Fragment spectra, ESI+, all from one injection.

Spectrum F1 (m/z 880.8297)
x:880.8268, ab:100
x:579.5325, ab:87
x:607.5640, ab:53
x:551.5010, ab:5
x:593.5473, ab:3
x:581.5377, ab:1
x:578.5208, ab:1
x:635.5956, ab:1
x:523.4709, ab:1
Level 3: TG 52:0 | C55H106O6 | [M+NH4]+. tR 663 s.
Fragment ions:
880.8268 precursor
607.5640 C39H75O4+
579.5325 C37H71O4+
551.5010 C35H67O4+

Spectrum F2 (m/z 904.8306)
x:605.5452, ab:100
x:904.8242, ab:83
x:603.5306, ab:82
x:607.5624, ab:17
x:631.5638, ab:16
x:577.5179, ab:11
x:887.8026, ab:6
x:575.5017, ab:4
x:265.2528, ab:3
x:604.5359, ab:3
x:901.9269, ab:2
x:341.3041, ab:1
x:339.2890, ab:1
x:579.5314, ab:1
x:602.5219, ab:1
Level 3: TG 54:2 | C57H106O6 | [M+NH4]+. Sum composition; the individual chains are not resolved. tR 650 s.
Fragment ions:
904.8242 precursor
887.8026 C57H107O6+
631.5638 C41H75O4+
607.5624 C39H75O4+
605.5452 C39H73O4+
603.5306 C39H71O4+
577.5179 C37H69O4+

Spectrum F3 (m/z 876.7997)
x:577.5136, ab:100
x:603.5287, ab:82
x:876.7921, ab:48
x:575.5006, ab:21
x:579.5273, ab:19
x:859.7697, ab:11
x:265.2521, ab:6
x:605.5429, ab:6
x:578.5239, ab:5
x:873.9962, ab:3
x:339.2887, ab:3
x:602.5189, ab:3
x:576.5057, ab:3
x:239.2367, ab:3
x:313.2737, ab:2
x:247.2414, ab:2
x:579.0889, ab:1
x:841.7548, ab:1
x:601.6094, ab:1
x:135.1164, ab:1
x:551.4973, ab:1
[M+NH4]+ of TG 52:2, C55H102O6 (rule-based lipid annotation). tR 634 s.
Fragment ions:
876.7921 precursor
859.7697 C55H103O6+
575.5006 C37H67O4+
265.2521 C18H33O+

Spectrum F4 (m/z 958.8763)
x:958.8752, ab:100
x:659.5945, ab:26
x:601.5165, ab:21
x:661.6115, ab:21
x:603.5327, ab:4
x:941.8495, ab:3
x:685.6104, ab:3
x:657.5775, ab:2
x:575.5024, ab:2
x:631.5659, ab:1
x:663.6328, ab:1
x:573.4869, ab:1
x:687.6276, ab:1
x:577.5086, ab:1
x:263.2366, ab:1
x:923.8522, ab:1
[M+NH4]+ of TG 58:3, C61H112O6 (rule-based lipid annotation). tR 669 s.
Fragment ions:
958.8752 precursor
941.8495 C61H113O6+
687.6276 C45H83O4+
685.6104 C45H81O4+
661.6115 C43H81O4+
659.5945 C43H79O4+
657.5775 C43H77O4+
631.5659 C41H75O4+
603.5327 C39H71O4+
601.5165 C39H69O4+
575.5024 C37H67O4+
573.4869 C37H65O4+

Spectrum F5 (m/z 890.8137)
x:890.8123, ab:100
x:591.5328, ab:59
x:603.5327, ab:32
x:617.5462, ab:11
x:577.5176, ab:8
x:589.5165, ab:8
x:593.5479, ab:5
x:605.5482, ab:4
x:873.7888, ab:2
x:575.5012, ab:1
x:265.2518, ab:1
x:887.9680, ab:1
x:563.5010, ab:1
Lipid: TG 53:2 (C56H104O6, [M+NH4]+). tR 646 s.
Fragment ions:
890.8123 precursor
617.5462 C40H73O4+
605.5482 C39H73O4+
603.5327 C39H71O4+
593.5479 C38H73O4+
591.5328 C38H71O4+
589.5165 C38H69O4+
577.5176 C37H69O4+

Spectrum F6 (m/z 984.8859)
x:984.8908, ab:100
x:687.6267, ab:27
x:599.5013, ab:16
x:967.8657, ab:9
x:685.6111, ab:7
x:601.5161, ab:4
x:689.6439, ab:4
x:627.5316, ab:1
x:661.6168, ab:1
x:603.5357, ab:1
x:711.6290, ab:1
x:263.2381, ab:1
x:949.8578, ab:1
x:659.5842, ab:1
Ion C63H118NO6+, likely [M+NH4]+ of C63H114O6; structure open. Class: Glycerolipids. Estimated probability 1.00. tR 669 s.
Fragment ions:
984.8908 precursor
967.8657 C63H115O6+
689.6439 C45H85O4+
687.6267 C45H83O4+
685.6111 C45H81O4+
601.5161 C39H69O4+
599.5013 C39H67O4+

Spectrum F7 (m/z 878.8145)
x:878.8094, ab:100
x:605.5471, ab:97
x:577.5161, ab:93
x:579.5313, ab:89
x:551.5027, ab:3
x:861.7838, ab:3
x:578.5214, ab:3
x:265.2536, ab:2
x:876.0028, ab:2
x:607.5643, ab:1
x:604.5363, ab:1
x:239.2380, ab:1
Lipid: TG 52:1 (C55H104O6, [M+NH4]+). tR 649 s.
Fragment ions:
878.8094 precursor
605.5471 C39H73O4+
579.5313 C37H71O4+
577.5161 C37H69O4+

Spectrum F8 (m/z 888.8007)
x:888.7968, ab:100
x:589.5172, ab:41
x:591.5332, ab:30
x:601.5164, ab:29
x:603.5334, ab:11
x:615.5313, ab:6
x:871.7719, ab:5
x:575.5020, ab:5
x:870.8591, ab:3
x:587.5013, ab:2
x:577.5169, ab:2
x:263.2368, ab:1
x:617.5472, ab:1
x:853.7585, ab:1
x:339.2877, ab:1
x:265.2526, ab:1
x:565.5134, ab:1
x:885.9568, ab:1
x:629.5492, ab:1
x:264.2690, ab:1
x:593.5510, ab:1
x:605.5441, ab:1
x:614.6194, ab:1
[M+NH4]+ of TG 53:3, C56H102O6 (rule-based lipid annotation). tR 633 s.
Fragment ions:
888.7968 precursor
871.7719 C56H103O6+
615.5313 C40H71O4+
603.5334 C39H71O4+
601.5164 C39H69O4+
591.5332 C38H71O4+
589.5172 C38H69O4+
587.5013 C38H67O4+
575.5020 C37H67O4+

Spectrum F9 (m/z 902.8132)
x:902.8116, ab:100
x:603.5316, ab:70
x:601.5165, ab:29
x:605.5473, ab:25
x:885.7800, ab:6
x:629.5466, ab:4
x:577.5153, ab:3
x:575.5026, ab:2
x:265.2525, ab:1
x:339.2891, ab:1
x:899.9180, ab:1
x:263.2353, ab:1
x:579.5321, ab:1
Lipid: TG 54:3 (C57H104O6, [M+NH4]+). tR 649 s.
Fragment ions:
902.8116 precursor
629.5466 C41H73O4+
605.5473 C39H73O4+
603.5316 C39H71O4+
601.5165 C39H69O4+

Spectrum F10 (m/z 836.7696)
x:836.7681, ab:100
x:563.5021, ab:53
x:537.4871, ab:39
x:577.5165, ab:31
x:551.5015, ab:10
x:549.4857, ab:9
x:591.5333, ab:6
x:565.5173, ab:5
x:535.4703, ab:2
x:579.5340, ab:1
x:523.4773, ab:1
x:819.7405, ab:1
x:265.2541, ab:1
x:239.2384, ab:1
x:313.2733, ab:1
Level 3: TG 49:1 | C52H98O6 | [M+NH4]+. tR 630 s.
Fragment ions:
836.7681 precursor
591.5333 C38H71O4+
577.5165 C37H69O4+
565.5173 C36H69O4+
563.5021 C36H67O4+
551.5015 C35H67O4+
549.4857 C35H65O4+
537.4871 C34H65O4+

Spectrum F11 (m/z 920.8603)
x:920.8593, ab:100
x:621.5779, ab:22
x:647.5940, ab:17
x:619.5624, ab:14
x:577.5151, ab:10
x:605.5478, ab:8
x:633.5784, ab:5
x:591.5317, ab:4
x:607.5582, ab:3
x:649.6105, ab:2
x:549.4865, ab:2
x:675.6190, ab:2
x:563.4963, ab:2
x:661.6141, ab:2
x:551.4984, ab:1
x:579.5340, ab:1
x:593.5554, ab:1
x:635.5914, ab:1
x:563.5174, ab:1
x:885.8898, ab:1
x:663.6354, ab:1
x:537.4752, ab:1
triacylglycerol; TG 55:1; C58H110O6; [M+NH4]+. tR 668 s.
Fragment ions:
920.8593 precursor
661.6141 C43H81O4+
649.6105 C42H81O4+
647.5940 C42H79O4+
633.5784 C41H77O4+
621.5779 C40H77O4+
619.5624 C40H75O4+
605.5478 C39H73O4+
591.5317 C38H71O4+
579.5340 C37H71O4+
577.5151 C37H69O4+
549.4865 C35H65O4+

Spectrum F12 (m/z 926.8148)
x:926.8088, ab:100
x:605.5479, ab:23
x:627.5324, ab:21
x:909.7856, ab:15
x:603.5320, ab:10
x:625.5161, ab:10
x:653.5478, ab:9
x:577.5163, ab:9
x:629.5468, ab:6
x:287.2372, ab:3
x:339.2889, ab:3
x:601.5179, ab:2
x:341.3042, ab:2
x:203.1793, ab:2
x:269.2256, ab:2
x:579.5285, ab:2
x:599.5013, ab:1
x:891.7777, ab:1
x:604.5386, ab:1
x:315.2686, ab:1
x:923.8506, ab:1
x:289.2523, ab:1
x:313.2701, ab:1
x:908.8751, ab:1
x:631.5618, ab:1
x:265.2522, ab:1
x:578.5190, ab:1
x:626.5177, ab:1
[M+NH4]+ of TG 56:5, C59H104O6 (rule-based lipid annotation). tR 633 s.
Fragment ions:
926.8088 precursor
909.7856 C59H105O6+
891.7777 C59H103O5+
653.5478 C43H73O4+
629.5468 C41H73O4+
627.5324 C41H71O4+
625.5161 C41H69O4+
605.5479 C39H73O4+
603.5320 C39H71O4+
601.5179 C39H69O4+
599.5013 C39H67O4+
577.5163 C37H69O4+
341.3042 C21H41O3+
339.2889 C21H39O3+
315.2686 C22H35O+
287.2372 C20H31O+
269.2256 C20H29+
203.1793 C15H23+

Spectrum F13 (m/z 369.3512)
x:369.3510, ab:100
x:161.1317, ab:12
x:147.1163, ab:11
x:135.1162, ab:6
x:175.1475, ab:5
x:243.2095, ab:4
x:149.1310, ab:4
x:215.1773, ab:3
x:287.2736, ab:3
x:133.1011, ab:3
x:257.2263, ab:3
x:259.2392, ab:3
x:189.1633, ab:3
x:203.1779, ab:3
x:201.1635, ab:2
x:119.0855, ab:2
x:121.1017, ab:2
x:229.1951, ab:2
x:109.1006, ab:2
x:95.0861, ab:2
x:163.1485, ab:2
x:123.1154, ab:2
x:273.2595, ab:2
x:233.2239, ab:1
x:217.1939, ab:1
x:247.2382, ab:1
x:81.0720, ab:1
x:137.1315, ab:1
Ion formula C27H45+; adduct and structure open. Class: Steroids and steroid derivatives. Estimated probability 1.00. tR 662 s.
Fragment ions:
369.3510 precursor
287.2736 C21H35+
257.2263 C19H29+
243.2095 C18H27+
229.1951 C17H25+
217.1939 C16H25+
203.1779 C15H23+
201.1635 C15H21+
189.1633 C14H21+
175.1475 C13H19+
163.1485 C12H19+
161.1317 C12H17+
147.1163 C11H15+
137.1315 C10H17+
135.1162 C10H15+
133.1011 C10H13+
121.1017 C9H13+
119.0855 C9H11+
109.1006 C8H13+
95.0861 C7H11+

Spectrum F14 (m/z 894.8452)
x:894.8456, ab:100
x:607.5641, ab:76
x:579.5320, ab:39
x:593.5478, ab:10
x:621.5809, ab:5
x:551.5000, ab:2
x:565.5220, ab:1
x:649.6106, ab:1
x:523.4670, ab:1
Level 3: TG 53:0 | C56H108O6 | [M+NH4]+. Sum composition; the individual chains are not resolved. tR 668 s.
Fragment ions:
894.8456 precursor
621.5809 C40H77O4+
607.5641 C39H75O4+
593.5478 C38H73O4+
579.5320 C37H71O4+

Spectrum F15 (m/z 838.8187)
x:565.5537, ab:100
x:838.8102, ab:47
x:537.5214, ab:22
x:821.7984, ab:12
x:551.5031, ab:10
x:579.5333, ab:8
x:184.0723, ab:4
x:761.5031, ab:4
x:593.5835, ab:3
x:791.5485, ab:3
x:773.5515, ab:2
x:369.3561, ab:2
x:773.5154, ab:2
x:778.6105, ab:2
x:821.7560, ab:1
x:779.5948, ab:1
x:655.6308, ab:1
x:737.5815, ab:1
Best ion formula, uncertain: C53H108NO5+. tR 671 s.
Fragment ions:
821.7984 C53H105O5+
565.5537 C37H73O3+
537.5214 C35H69O3+

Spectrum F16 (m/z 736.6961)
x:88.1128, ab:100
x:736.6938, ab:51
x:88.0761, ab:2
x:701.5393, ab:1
Ion formula C50H90NO2+; adduct and structure open. Estimated probability 0.90. tR 639 s.

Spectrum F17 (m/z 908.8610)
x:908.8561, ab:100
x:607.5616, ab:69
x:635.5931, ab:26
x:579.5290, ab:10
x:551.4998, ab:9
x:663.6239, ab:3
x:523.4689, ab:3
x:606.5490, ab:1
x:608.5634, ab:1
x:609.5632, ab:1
triacylglycerol; TG 54:0; C57H110O6; [M+NH4]+. Only the total of carbons and double bonds is known. tR 675 s.
Fragment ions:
908.8561 precursor
663.6239 C43H83O4+
635.5931 C41H79O4+
607.5616 C39H75O4+
551.4998 C35H67O4+

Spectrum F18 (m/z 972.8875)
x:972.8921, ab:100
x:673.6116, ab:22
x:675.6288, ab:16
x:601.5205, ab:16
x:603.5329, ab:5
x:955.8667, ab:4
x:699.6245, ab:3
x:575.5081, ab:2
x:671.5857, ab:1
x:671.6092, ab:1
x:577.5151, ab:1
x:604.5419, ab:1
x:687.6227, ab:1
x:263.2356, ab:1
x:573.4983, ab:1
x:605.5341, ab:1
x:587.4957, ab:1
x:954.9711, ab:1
Ion C62H118NO6+, likely [M+NH4]+ of C62H114O6; structure open. Class: Glycerolipids. Estimated probability 0.99. tR 674 s.
Fragment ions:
972.8921 precursor
955.8667 C62H115O6+
699.6245 C46H83O4+
675.6288 C44H83O4+
673.6116 C44H81O4+
603.5329 C39H71O4+
601.5205 C39H69O4+

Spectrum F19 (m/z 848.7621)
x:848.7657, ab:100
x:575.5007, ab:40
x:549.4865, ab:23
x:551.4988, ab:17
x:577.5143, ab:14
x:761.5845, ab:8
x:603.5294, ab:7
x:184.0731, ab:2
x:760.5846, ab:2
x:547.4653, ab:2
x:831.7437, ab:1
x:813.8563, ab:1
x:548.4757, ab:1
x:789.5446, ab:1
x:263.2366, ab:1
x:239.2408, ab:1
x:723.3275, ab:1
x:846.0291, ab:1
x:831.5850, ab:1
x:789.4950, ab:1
Best ion formula, uncertain: C53H102NO6+. tR 671 s.
Fragment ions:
848.7657 precursor
577.5143 C37H69O4+
575.5007 C37H67O4+
551.4988 C35H67O4+
549.4865 C35H65O4+

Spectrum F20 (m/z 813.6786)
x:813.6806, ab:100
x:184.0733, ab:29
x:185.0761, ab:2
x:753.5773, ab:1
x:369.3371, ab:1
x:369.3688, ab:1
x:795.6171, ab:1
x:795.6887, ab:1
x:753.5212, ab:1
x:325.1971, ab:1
Lipid: SM 42:2;O2 (C47H93N2O6P, [M+H]+). tR 668 s.
Fragment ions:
813.6806 precursor
184.0733 C5H15NO4P+

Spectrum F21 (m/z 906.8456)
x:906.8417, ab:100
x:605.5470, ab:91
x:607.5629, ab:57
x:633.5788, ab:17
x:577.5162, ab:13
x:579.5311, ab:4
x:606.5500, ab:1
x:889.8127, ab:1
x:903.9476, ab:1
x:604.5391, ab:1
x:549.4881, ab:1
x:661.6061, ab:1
triacylglycerol; TG 54:1; C57H108O6; [M+NH4]+. tR 663 s.
Fragment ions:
906.8417 precursor
633.5788 C41H77O4+
607.5629 C39H75O4+
605.5470 C39H73O4+
579.5311 C37H71O4+
577.5162 C37H69O4+

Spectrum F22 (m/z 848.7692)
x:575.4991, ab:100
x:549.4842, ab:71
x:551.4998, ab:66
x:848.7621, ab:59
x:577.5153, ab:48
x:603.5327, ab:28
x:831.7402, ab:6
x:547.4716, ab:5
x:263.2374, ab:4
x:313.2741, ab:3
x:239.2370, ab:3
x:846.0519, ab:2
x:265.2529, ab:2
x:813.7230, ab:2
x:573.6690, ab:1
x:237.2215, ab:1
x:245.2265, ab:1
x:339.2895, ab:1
triacylglycerol; TG 50:2; C53H98O6; [M+NH4]+. tR 622 s.
Fragment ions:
848.7621 precursor
831.7402 C53H99O6+
603.5327 C39H71O4+
577.5153 C37H69O4+
575.4991 C37H67O4+
551.4998 C35H67O4+
549.4842 C35H65O4+
547.4716 C35H63O4+

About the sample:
Run type: pooled QC
Method: positive mode
Study: Metabolomics Workbench ST000669 - GNPS - Characterization of Retinal Exudates in Coats Disease - lipid profile
